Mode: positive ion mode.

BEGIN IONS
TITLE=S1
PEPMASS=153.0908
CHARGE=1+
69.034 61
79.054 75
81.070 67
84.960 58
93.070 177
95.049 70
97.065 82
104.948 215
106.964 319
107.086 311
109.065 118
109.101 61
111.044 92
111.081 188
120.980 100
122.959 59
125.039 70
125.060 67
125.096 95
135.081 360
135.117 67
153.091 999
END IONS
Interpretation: Composition C9H13O2+; not identified further. RT = 13.4 min.
Fragment ions: 69.034 = C4H5O+ loss of C5H8O; 79.054 = C6H7+ loss of C3H6O2; 81.070 = C6H9+ loss of C3H4O2; 93.070 = C7H9+ loss of C2H4O2; 95.049 = C6H7O+ loss of C3H6O; 97.065 = C6H9O+ loss of C3H4O; 107.086 = C8H11+ loss of CH2O2; 109.065 = C7H9O+ loss of C2H4O; 109.101 = C8H13+ loss of CO2; 111.044 = C6H7O2+ loss of C3H6; 111.081 = C7H11O+ loss of C2H2O; 125.060 = C7H9O2+ loss of C2H4; 125.096 = C8H13O+ loss of CO; 135.081 = C9H11O+ loss of H2O; 153.091 = precursor

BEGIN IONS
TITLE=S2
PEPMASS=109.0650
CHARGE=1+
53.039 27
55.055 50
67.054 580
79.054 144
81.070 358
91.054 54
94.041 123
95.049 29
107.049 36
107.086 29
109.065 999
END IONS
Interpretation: Composition C7H9O+; not identified further. RT = 13.4 min.
Fragment ions: 53.039 = C4H5+ loss of C3H4O; 55.055 = C4H7+ loss of C3H2O; 67.054 = C5H7+ loss of C2H2O; 79.054 = C6H7+ loss of CH2O; 81.070 = C6H9+ loss of CO; 91.054 = C7H7+ loss of H2O; 94.041 = C6H6O+•; 95.049 = C6H7O+ loss of CH2; 109.065 = precursor

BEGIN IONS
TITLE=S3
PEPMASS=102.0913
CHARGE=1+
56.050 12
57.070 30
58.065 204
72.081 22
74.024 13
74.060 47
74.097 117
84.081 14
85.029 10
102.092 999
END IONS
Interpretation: Composition C5H12NO+; not identified further. RT = 13.4 min.
Fragment ions: 56.050 = C3H6N+ loss of C2H6O; 57.070 = C4H9+ loss of CH3NO; 58.065 = C3H8N+ loss of C2H4O; 72.081 = C4H10N+ loss of CH2O; 74.060 = C3H8NO+ loss of C2H4; 74.097 = C4H12N+ loss of CO; 84.081 = C5H10N+ loss of H2O; 102.092 = precursor

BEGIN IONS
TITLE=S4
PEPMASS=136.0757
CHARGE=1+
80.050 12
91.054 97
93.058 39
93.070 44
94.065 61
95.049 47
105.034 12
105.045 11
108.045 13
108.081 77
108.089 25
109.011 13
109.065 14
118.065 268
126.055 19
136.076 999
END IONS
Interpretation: Composition C8H10NO+; not identified further. RT = 13.4 min.
Fragment ions: 80.050 = C5H6N+ loss of C3H4O; 91.054 = C7H7+ loss of CH3NO; 93.058 = C6H7N+•; 93.070 = C7H9+ loss of HNCO; 94.065 = C6H8N+ loss of C2H2O; 95.049 = C6H7O+ loss of C2H3N; 105.034 = C7H5O+ loss of CH5N; 108.045 = C6H6NO+ loss of C2H4; 108.081 = C7H10N+ loss of CO; 109.065 = C7H9O+ loss of HCN; 118.065 = C8H8N+ loss of H2O; 136.076 = precursor

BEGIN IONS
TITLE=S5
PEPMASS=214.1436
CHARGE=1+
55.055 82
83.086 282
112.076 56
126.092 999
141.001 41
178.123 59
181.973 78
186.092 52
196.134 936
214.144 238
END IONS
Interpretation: Composition C11H20NO3+; not identified further. RT = 13.2 min.
Fragment ions: 55.055 = C4H7+ loss of C7H13NO3; 83.086 = C6H11+ loss of C5H9NO3; 112.076 = C6H10NO+ loss of C5H10O2; 126.092 = C7H12NO+ loss of C4H8O2; 178.123 = C11H16NO+ loss of 2 H2O; 196.134 = C11H18NO2+ loss of H2O; 214.144 = precursor

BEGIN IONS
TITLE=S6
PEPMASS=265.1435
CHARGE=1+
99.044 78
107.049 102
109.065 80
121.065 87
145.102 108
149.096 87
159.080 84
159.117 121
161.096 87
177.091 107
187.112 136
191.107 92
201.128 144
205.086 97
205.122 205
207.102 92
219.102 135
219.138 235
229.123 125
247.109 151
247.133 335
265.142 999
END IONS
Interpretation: Composition C15H21O4+; not identified further. RT = 13.5 min.
Fragment ions: 99.044 = C5H7O2+ loss of C10H14O2; 107.049 = C7H7O+ loss of C8H14O3; 109.065 = C7H9O+ loss of C8H12O3; 121.065 = C8H9O+ loss of C7H12O3; 145.102 = C11H13+ loss of C4H8O4; 149.096 = C10H13O+ loss of C5H8O3; 159.080 = C11H11O+ loss of C4H10O3; 159.117 = C12H15+ loss of C3H6O4; 161.096 = C11H13O+ loss of C4H8O3; 177.091 = C11H13O2+ loss of C4H8O2; 187.112 = C13H15O+ loss of C2H6O3; 191.107 = C12H15O2+ loss of C3H6O2; 201.128 = C14H17O+ loss of CH2O2 + H2O; 205.086 = C12H13O3+ loss of C3H8O; 205.122 = C13H17O2+ loss of C2H4O2; 207.102 = C12H15O3+ loss of C3H6O; 219.102 = C13H15O3+ loss of C2H6O; 219.138 = C14H19O2+ loss of CH2O2; 229.123 = C15H17O2+ loss of 2 H2O; 247.133 = C15H19O3+ loss of H2O; 265.142 = precursor

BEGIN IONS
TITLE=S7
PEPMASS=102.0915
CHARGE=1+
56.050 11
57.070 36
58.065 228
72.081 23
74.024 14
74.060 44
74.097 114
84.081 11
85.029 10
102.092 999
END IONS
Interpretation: Composition C5H12NO+; not identified further. RT = 13.3 min.
Fragment ions: 56.050 = C3H6N+ loss of C2H6O; 57.070 = C4H9+ loss of CH3NO; 58.065 = C3H8N+ loss of C2H4O; 72.081 = C4H10N+ loss of CH2O; 74.060 = C3H8NO+ loss of C2H4; 74.097 = C4H12N+ loss of CO; 84.081 = C5H10N+ loss of H2O; 102.092 = precursor

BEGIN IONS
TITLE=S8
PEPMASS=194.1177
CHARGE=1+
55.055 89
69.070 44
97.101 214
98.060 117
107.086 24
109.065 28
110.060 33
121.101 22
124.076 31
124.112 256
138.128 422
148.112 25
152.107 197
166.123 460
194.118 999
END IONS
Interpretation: Composition C11H16NO2+; not identified further. RT = 13.5 min.
Fragment ions: 55.055 = C4H7+ loss of C7H9NO2; 69.070 = C5H9+ loss of C6H7NO2; 97.101 = C7H13+ loss of C4H3NO2; 98.060 = C5H8NO+ loss of C6H8O; 107.086 = C8H11+ loss of C3H5NO2; 109.065 = C7H9O+ loss of C4H7NO; 110.060 = C6H8NO+ loss of C5H8O; 121.101 = C9H13+ loss of C2H3NO2; 124.076 = C7H10NO+ loss of C4H6O; 124.112 = C8H14N+ loss of C3H2O2; 138.128 = C9H16N+ loss of C2O2; 148.112 = C10H14N+ loss of CH2O2; 152.107 = C9H14NO+ loss of C2H2O; 166.123 = C10H16NO+ loss of CO; 194.118 = precursor

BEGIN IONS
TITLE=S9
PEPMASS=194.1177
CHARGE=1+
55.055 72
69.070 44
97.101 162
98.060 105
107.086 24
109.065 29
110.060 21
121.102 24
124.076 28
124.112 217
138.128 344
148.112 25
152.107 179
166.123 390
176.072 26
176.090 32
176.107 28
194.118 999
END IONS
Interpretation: Composition C11H16NO2+; not identified further. RT = 13.3 min.
Fragment ions: 55.055 = C4H7+ loss of C7H9NO2; 69.070 = C5H9+ loss of C6H7NO2; 97.101 = C7H13+ loss of C4H3NO2; 98.060 = C5H8NO+ loss of C6H8O; 107.086 = C8H11+ loss of C3H5NO2; 109.065 = C7H9O+ loss of C4H7NO; 110.060 = C6H8NO+ loss of C5H8O; 121.102 = C9H13+ loss of C2H3NO2; 124.076 = C7H10NO+ loss of C4H6O; 124.112 = C8H14N+ loss of C3H2O2; 138.128 = C9H16N+ loss of C2O2; 148.112 = C10H14N+ loss of CH2O2; 152.107 = C9H14NO+ loss of C2H2O; 166.123 = C10H16NO+ loss of CO; 176.107 = C11H14NO+ loss of H2O; 194.118 = precursor

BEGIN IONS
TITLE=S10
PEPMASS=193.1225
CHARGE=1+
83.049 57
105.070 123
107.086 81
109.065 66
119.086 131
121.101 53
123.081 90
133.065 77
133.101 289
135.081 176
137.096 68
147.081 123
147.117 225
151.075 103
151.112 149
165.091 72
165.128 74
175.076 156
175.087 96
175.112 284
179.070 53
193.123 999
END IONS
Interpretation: Composition C12H17O2+; not identified further. RT = 13.4 min.
Fragment ions: 83.049 = C5H7O+ loss of C7H10O; 105.070 = C8H9+ loss of C4H8O2; 107.086 = C8H11+ loss of C4H6O2; 109.065 = C7H9O+ loss of C5H8O; 119.086 = C9H11+ loss of C3H6O2; 121.101 = C9H13+ loss of C3H4O2; 123.081 = C8H11O+ loss of C4H6O; 133.065 = C9H9O+ loss of C3H8O; 133.101 = C10H13+ loss of C2H4O2; 135.081 = C9H11O+ loss of C3H6O; 137.096 = C9H13O+ loss of C3H4O; 147.081 = C10H11O+ loss of C2H6O; 147.117 = C11H15+ loss of CH2O2; 151.075 = C9H11O2+ loss of C3H6; 151.112 = C10H15O+ loss of C2H2O; 165.091 = C10H13O2+ loss of C2H4; 165.128 = C11H17O+ loss of CO; 175.112 = C12H15O+ loss of H2O; 193.123 = precursor

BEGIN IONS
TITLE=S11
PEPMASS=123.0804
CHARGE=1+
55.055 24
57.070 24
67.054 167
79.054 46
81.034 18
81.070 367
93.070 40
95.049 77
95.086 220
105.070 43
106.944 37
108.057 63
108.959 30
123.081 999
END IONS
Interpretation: Composition C8H11O+; not identified further. RT = 13.3 min.
Fragment ions: 55.055 = C4H7+ loss of C4H4O; 57.070 = C4H9+ loss of C4H2O; 67.054 = C5H7+ loss of C3H4O; 79.054 = C6H7+ loss of C2H4O; 81.034 = C5H5O+ loss of C3H6; 81.070 = C6H9+ loss of C2H2O; 93.070 = C7H9+ loss of CH2O; 95.049 = C6H7O+ loss of C2H4; 95.086 = C7H11+ loss of CO; 105.070 = C8H9+ loss of H2O; 108.057 = C7H8O+•; 123.081 = precursor

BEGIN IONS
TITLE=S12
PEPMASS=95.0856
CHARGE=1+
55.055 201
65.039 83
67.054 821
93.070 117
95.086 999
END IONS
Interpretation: Composition C7H11+; not identified further. RT = 13.4 min.
Fragment ions: 55.055 = C4H7+ loss of C3H4; 65.039 = C5H5+ loss of C2H6; 67.054 = C5H7+ loss of C2H4; 95.086 = precursor

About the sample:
MS platform: Q Exactive HF
Material: river surface water
Extract: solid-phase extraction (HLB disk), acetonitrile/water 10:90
Method: LC-HRMS Q Exactive HF, positive mode
Setting: river, Luxembourg monitoring
Project: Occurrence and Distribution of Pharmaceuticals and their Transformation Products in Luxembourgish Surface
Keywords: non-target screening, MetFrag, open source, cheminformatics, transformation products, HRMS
